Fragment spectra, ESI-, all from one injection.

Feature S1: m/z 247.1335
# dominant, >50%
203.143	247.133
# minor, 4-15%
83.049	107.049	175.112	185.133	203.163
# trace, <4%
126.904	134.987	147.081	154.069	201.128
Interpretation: Fragment formulas: 203.143 C14H19O-, 175.112 C12H15O-. Ion formula C15H19O3-; adduct and structure open.

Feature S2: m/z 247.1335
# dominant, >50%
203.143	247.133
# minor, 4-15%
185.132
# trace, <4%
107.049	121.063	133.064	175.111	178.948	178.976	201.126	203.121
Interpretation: Ion formula C15H19O3-; adduct and structure open.

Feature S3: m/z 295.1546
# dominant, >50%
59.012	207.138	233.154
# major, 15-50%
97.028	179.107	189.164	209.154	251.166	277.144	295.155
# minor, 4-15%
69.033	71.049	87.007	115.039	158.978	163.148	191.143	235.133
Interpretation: Ion formula C16H23O5-; adduct and structure open.

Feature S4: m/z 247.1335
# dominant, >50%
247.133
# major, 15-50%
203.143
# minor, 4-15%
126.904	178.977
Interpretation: Ion formula C15H19O3-; adduct and structure open.

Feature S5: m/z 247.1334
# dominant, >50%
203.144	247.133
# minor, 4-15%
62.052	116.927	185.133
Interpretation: Ion formula C15H19O3-; adduct and structure open.

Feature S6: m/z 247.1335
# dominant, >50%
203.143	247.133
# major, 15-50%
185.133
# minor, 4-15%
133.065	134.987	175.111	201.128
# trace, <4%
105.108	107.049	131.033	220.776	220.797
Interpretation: Main product ions: 203.143 C14H19O-, 201.128 C14H17O-, 185.133 C14H17-. Ion formula C15H19O3-; adduct and structure open.

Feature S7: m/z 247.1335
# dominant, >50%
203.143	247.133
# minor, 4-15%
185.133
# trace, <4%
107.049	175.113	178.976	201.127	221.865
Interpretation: Ion formula C15H19O3-; adduct and structure open.

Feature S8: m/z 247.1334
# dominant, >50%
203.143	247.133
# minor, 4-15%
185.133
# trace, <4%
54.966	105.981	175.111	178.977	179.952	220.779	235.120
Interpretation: Ion formula C15H19O3-; adduct and structure open.
